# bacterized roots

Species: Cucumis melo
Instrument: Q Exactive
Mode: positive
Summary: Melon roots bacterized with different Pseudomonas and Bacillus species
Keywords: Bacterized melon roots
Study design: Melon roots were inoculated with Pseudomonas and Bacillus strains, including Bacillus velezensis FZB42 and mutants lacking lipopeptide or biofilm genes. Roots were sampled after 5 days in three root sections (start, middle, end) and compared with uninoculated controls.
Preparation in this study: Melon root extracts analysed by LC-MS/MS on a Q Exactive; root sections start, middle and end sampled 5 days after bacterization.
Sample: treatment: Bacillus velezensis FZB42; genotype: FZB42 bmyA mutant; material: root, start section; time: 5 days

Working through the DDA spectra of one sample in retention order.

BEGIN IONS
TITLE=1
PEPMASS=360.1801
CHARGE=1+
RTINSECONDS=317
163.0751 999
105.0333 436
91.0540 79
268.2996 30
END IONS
The ion is C20H26NO5+. (p = 0.99).
Fragment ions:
- 91.0540 C7H7+
- 105.0333 C7H5O+
- 163.0751 C10H11O2+ (C10H15NO3 lost)

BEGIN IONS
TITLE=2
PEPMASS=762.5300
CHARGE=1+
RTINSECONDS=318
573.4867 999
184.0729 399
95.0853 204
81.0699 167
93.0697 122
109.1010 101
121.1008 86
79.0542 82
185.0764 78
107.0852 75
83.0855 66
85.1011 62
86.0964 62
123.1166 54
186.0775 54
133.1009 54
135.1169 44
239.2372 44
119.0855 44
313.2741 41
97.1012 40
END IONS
The ion is C40H77NO10P+. Class: Glycerophospholipids. (p = 0.93).
Fragment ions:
- 79.0542 C6H7+
- 81.0699 C6H9+
- 83.0855 C6H11+
- 85.1011 C6H13+
- 93.0697 C7H9+
- 95.0853 C7H11+
- 107.0852 C8H11+
- 109.1010 C8H13+
- 119.0855 C9H11+
- 121.1008 C9H13+
- 123.1166 C9H15+
- 133.1009 C10H13+
- 135.1169 C10H15+
- 184.0729 C5H15NO4P+
- 239.2372 C16H31O+
- 313.2741 C19H37O3+
- 573.4867 C37H65O4+ (C3H12NO6P lost)

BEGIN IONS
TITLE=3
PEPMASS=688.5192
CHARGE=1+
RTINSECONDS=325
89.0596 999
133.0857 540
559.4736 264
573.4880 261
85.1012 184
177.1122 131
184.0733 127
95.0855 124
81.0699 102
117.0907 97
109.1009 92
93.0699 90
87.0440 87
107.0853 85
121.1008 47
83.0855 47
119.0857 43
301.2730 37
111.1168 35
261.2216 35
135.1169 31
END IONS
C34H74NO12+; most likely C34H70O12 as [M+NH4]+. No structure assigned. Class: Organooxygen compounds. (p = 0.94).
Ranked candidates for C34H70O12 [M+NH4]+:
- CCCCCCCCCCCCOCCOCCOCCOCCOCCOCCOCCOCCOCCOCCOCCO 50%
- none of these 50%
Fragment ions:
- 81.0699 C6H9+
- 83.0855 C6H11+
- 85.1012 C6H13+
- 87.0440 C4H7O2+
- 89.0596 C4H9O2+
- 93.0699 C7H9+
- 95.0855 C7H11+
- 107.0853 C8H11+
- 109.1009 C8H13+
- 117.0907 C6H13O2+
- 119.0857 C9H11+
- 121.1008 C9H13+
- 133.0857 C6H13O3+
- 177.1122 C8H17O4+
- 184.0733 C9H12O4+•

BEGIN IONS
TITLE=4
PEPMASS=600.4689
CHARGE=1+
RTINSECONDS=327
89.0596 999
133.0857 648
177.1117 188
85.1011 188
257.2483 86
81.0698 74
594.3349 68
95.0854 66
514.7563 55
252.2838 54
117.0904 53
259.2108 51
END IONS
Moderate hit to Polidocanol, CCCCCCCCCCCCOCCOCCOCCOCCOCCOCCOCCOCCOCCO; C30H62O10 as [M+NH4]+. The formula is firmer than the structure. Chain isomers are possible. Class: Organooxygen compounds.
Fragment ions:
- 85.1011 C6H13+
- 89.0596 C4H9O2+
- 117.0904 C6H13O2+
- 133.0857 C6H13O3+
- 177.1117 C8H17O4+
- 257.2483 C16H33O2+

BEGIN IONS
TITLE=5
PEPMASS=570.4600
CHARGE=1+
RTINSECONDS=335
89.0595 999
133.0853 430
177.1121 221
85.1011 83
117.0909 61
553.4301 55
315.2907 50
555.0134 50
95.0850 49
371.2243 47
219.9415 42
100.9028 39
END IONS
C29H64NO9+; most likely C29H60O9 as [M+NH4]+. No structure assigned. Class: Organooxygen compounds. (p = 0.93).
Ranked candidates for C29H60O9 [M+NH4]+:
- CCCCCCCCCCCC(C)OCCOCCOCCOCCOCCOCCOCCOCCO 26%
- CCCCCCCCCCCCCOCCOCCOCCOCCOCCOCCOCCOCCO 14%
- CCCCCCCCCCC(CC)OCCOCCOCCOCCOCCOCCOCCOCCO (in silico) 4%
- CCCCCCC(CCCCCC)OCCOCCOCCOCCOCCOCCOCCOCCO (in silico) 3%
- none of these 53%
Fragment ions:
- 85.1011 C6H13+
- 89.0595 C4H9O2+
- 95.0850 C7H11+
- 117.0909 C6H13O2+
- 133.0853 C6H13O3+
- 177.1121 C8H17O4+
- 553.4301 C29H61O9+ (NH3 lost)

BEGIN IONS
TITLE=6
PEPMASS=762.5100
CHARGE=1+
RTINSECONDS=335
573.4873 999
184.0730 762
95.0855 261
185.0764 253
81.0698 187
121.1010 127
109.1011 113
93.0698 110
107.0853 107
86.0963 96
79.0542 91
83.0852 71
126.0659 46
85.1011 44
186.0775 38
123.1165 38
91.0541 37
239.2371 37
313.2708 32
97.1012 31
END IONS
Level 4: C43H73NO8P+.
Fragment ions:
- 79.0542 C6H7+
- 81.0698 C6H9+
- 83.0852 C6H11+
- 85.1011 C6H13+
- 86.0963 C5H12N+
- 93.0698 C7H9+
- 95.0855 C7H11+
- 107.0853 C8H11+
- 109.1011 C8H13+
- 121.1010 C9H13+
- 184.0730 C5H15NO4P+
- 573.4873 C37H65O4+ (C6H8NO4P lost)

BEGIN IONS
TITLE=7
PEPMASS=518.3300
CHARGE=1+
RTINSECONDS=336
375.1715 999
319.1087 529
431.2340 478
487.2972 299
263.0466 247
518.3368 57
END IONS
Unassigned.

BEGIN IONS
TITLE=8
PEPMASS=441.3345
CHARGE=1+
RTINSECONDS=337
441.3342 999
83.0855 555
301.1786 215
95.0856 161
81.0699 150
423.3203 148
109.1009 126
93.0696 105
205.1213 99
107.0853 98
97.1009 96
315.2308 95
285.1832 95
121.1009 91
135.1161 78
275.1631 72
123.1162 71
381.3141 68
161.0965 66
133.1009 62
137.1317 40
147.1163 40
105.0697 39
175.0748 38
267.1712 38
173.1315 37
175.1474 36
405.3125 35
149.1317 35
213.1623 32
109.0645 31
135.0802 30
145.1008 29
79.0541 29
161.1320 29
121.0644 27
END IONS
Tentative composition C29H45O3+. Another ion of the same compound would help confirm this. (p = 0.86).
Fragment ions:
- 79.0541 C6H7+
- 81.0699 C6H9+
- 83.0855 C6H11+
- 93.0696 C7H9+
- 95.0856 C7H11+
- 97.1009 C7H13+
- 105.0697 C8H9+
- 107.0853 C8H11+
- 109.0645 C7H9O+
- 109.1009 C8H13+
- 121.0644 C8H9O+
- 121.1009 C9H13+
- 123.1162 C9H15+
- 133.1009 C10H13+
- 135.0802 C9H11O+
- 135.1161 C10H15+
- 137.1317 C10H17+
- 145.1008 C11H13+
- 147.1163 C11H15+
- 149.1317 C11H17+
- 161.0965 C11H13O+
- 161.1320 C12H17+
- 173.1315 C13H17+
- 175.0748 C11H11O2+
- 175.1474 C13H19+
- 205.1213 C13H17O2+
- 213.1623 C16H21+
- 275.1631 C17H23O3+ (C12H22 lost)
- 285.1832 C19H25O2+ (C10H20O lost)
- 301.1786 C19H25O3+ (C10H20 lost)
- 315.2308 C21H31O2+ (C8H14O lost)
- 381.3141 C27H41O+ (C2H4O2 lost)
- 405.3125 C29H41O+ (2 H2O lost)
- 441.3342 C29H45O3+ precursor
